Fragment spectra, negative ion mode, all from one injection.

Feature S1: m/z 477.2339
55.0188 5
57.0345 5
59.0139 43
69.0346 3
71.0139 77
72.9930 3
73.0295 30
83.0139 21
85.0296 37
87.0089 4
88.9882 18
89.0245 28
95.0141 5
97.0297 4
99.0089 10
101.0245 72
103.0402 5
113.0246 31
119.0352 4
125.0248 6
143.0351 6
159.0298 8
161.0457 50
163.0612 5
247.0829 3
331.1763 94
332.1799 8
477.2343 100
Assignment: Ion C22H37O11-, likely [M-H]- of C22H38O11; structure open. Class: Prenol lipids. Collision energy 27.5.
Annotated peaks: 55.0188 = C3H3O-; 57.0345 = C3H5O-; 59.0139 = C2H3O2-; 71.0139 = C3H3O2-; 73.0295 = C3H5O2-; 83.0139 = C4H3O2-; 85.0296 = C4H5O2-; 87.0089 = C3H3O3-; 88.9882 = C2HO4-; 89.0245 = C3H5O3-; 95.0141 = C5H3O2-; 99.0089 = C4H3O3-; 101.0245 = C4H5O3-; 103.0402 = C4H7O3-; 113.0246 = C5H5O3-; 119.0352 = C4H7O4-; 125.0248 = C6H5O3-; 143.0351 = C6H7O4-; 159.0298 = C6H7O5-; 161.0457 = C6H9O5-; 163.0612 = C6H11O5-; 331.1763 = C16H27O7-; 477.2343 = C22H37O11- precursor

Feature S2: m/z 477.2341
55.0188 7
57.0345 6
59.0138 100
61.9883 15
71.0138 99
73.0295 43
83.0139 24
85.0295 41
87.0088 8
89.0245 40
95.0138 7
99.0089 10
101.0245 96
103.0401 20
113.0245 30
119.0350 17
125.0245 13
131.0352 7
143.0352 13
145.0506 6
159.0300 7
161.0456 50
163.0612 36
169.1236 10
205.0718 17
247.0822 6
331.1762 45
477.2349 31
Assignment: The ion is C22H37O11-. Class: Prenol lipids. Collision energy 27.5.
Annotated peaks: 55.0188 = C3H3O-; 57.0345 = C3H5O-; 59.0138 = C2H3O2-; 71.0138 = C3H3O2-; 73.0295 = C3H5O2-; 83.0139 = C4H3O2-; 85.0295 = C4H5O2-; 87.0088 = C3H3O3-; 89.0245 = C3H5O3-; 95.0138 = C5H3O2-; 99.0089 = C4H3O3-; 101.0245 = C4H5O3-; 103.0401 = C4H7O3-; 113.0245 = C5H5O3-; 119.0350 = C4H7O4-; 125.0245 = C6H5O3-; 131.0352 = C5H7O4-; 143.0352 = C6H7O4-; 145.0506 = C6H9O4-; 159.0300 = C6H7O5-; 161.0456 = C6H9O5-; 163.0612 = C6H11O5-; 169.1236 = C10H17O2-; 205.0718 = C8H13O6-; 247.0822 = C10H15O7-; 331.1762 = C16H27O7-; 477.2349 = C22H37O11- precursor

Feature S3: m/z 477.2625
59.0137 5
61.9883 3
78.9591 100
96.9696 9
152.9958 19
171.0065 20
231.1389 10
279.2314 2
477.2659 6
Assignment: The ion is C23H42O8P-. Collision energy 27.5.
Annotated peaks: 59.0137 = C2H3O2-; 78.9591 = O3P-; 96.9696 = H2O4P-; 152.9958 = C3H6O5P-; 171.0065 = C3H8O6P-; 231.1389 = C15H19O2-; 477.2659 = C23H42O8P- precursor

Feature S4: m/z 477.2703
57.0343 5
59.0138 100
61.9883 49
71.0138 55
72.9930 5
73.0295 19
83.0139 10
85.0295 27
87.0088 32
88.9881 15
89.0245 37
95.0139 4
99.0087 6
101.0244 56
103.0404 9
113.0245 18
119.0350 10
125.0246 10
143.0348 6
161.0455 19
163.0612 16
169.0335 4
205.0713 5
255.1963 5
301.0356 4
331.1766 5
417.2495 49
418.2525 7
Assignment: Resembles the [M+CH3COO]- spectrum of a known compound (CC(O)C=CC1C(C)C(OC2OC(CO)C(O)C(O)C2O)C(O)CC1(C)C, m/z 449.2392); the precursor differs by +C2H4. 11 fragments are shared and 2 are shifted. Likely C21H38O8, observed as [M+CH3COO]-. The link is tentative. Collision energy 27.5.
Annotated peaks: 59.0138 = C2H3O2-; 71.0138 = C3H3O2-; 73.0295 = C3H5O2-; 83.0139 = C4H3O2-; 85.0295 = C4H5O2-; 89.0245 = C3H5O3-; 99.0087 = C4H3O3-; 101.0244 = C4H5O3-; 113.0245 = C5H5O3-; 143.0348 = C6H7O4-; 161.0455 = C6H9O5-; 255.1963 = C15H27O3-; 417.2495 = C21H37O8- loss of C2H4O2

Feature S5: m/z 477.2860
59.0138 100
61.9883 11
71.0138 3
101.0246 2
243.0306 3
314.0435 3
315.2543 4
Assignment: The ion is best explained as C27H41O7-. Collision energy 27.5.
Annotated peaks: 59.0138 = C2H3O2-

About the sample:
Source given for the study: Laurus nobilis
Instrument: Q Exactive
Study: Reference metabolome of Laurus nobilis, several tissues, redundant spectra removed
